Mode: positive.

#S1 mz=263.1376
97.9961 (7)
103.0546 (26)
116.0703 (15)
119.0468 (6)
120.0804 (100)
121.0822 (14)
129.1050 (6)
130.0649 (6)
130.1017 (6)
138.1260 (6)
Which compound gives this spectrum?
Likely formula C14H18N2O3 ([M+H]+, ion C14H19N2O3+). Confidence 0.96. Retention time: 205 s.
Peak formulas, by exact mass: 130.0649: C9H8N+ (loss of C5H11NO3); 120.0804: C8H10N+ (loss of C6H9NO3); 116.0703: C5H10NO2+ (loss of C9H9NO); 103.0546: C8H7+ (loss of C6H12N2O3)

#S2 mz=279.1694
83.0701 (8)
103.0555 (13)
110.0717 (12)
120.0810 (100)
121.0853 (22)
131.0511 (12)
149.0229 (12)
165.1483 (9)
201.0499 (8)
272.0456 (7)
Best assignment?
Likely formula C15H22N2O3 ([M+H]+, ion C15H23N2O3+). Likely class: Carboxylic acids and derivatives. Confidence 0.91. Retention time: 223 s.
Peak formulas, by exact mass: 149.0229: C8H5O3+ (loss of C7H18N2); 120.0810: C8H10N+ (loss of C7H13NO3)

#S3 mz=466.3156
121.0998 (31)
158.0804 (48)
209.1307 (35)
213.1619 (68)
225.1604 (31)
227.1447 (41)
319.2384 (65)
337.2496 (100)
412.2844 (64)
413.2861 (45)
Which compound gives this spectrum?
Ion formula C26H44NO6+; adduct and structure open. Likely class: Steroids and steroid derivatives. Confidence 1.00. Retention time: 299 s.
Peak formulas, by exact mass: 413.2861: C23H41O6+ (loss of C3H3N); 412.2844: C26H38NO3+ (loss of 3 H2O); 337.2496: C24H33O+ (loss of C2H11NO5); 213.1619: C16H21+; 209.1307: C16H17+; 158.0804: C7H12NO3+; 121.0998: C9H13+

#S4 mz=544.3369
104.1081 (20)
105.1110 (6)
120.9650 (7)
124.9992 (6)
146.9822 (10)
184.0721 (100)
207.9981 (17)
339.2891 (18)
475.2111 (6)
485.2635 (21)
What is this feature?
Ion formula C26H52NNaO7P+; adduct and structure open. Likely class: Glycerophospholipids. Confidence 0.95. Retention time: 392 s.
Peak formulas, by exact mass: 485.2635: C23H43NaO7P+ (loss of C3H9N); 339.2891: C21H39O3+; 207.9981: C3H8NNaO6P+; 146.9822: C2H5NaO4P+

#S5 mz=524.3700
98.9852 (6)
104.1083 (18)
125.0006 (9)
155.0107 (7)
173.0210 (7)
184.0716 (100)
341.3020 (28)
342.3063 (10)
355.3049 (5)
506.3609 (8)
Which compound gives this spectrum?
Level 3: C26H54NO7P | [M+H]+ | LPC 18:0 or isomer. Retention time: 420 s.
Peak formulas, by exact mass: 506.3609: C26H53NO6P+ (loss of H2O); 341.3020: C21H41O3+ (loss of C5H14NO4P)

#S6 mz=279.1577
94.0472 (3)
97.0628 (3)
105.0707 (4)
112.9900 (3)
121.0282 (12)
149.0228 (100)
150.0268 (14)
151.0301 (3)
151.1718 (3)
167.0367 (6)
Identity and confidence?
Likely formula C16H22O4 ([M+H]+, ion C16H23O4+). Likely class: Benzene and substituted derivatives. Confidence 0.90. Retention time: 420 s.
Peak formulas, by exact mass: 149.0228: C8H5O3+ (loss of C8H18O); 121.0282: C7H5O2+ (loss of C9H18O2)
Candidates for C16H22O4 [M+H]+, with the chance of each: Diisobutyl phthalate, CC(C)COC(=O)c1ccccc1C(=O)OCC(C)C: 10%; Octyl hydrogen phthalate, CCCCCCCCOC(=O)c1ccccc1C(=O)O: 8%; Dibutyl phthalate, CCCCOC(=O)c1ccccc1C(=O)OCCCC: 3%; other: 79%

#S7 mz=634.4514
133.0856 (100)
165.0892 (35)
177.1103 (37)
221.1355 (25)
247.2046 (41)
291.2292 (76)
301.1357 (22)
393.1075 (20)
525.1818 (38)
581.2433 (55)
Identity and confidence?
Ion formula C33H64NO10+; adduct and structure open. Confidence 0.92. Retention time: 422 s.
Peak formulas, by exact mass: 291.2292: C19H31O2+; 247.2046: C17H27O+; 177.1103: C8H17O4+; 165.0892: C10H13O2+; 133.0856: C6H13O3+

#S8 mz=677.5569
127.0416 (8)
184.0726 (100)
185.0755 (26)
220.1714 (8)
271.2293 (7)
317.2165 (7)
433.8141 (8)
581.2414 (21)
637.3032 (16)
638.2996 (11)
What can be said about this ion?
Lipid: SM 32:0;O2 (C37H77N2O6P, [M+H]+). Retention time: 474 s.

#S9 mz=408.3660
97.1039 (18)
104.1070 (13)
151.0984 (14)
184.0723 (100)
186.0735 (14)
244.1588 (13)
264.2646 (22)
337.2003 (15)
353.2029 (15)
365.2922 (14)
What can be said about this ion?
Not annotated. Retention time: 476 s.

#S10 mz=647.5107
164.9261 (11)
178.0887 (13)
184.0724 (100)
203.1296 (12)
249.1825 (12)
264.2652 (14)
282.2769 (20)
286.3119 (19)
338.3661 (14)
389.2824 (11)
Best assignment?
sphingomyelin; SM 30:1;O2; C35H71N2O6P; [M+H]+. Sum composition; the individual chains are not resolved. Retention time: 519 s.
Peak formulas, by exact mass: 389.2824: C21H42O4P+; 282.2769: C18H36NO+; 249.1825: C16H25O2+

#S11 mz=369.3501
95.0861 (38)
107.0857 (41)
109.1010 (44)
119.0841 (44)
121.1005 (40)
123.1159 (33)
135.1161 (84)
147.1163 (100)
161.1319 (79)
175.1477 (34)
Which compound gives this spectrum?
Ion formula C27H45+; adduct and structure open. Confidence 1.00. Retention time: 644 s.
Peak formulas, by exact mass: 175.1477: C13H19+ (loss of C14H26); 161.1319: C12H17+; 147.1163: C11H15+; 135.1161: C10H15+; 123.1159: C9H15+; 121.1005: C9H13+; 119.0841: C9H11+; 109.1010: C8H13+; 107.0857: C8H11+; 95.0861: C7H11+

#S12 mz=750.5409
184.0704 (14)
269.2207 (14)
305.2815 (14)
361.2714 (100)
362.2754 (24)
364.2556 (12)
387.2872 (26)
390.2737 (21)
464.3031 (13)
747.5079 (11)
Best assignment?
Ion formula C43H77NO7P+; adduct and structure open. Confidence 0.99. Retention time: 656 s.
Peak formulas, by exact mass: 464.3031: C27H45O4P+•; 390.2737: C20H41NO4P+; 387.2872: C25H39O3+; 361.2714: C23H37O3+; 305.2815: C21H37O+

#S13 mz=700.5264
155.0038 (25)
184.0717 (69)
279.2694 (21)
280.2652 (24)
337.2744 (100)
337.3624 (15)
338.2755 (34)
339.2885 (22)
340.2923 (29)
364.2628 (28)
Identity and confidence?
Tentative composition C39H75NO7P+. Likely class: Glycerophospholipids. Confidence 0.65. Retention time: 769 s.
Peak formulas, by exact mass: 364.2628: C25H34NO+; 339.2885: C21H39O3+

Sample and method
Source: Homo sapiens
MS platform: maXis
Run details: material: cystic fibrosis sputum; treatment: uncultured sputum; clinical group: cystic fibrosis
Study: WinCF pH Experiment Dec 2015
Tags: Cystic Fibrosis
Accession: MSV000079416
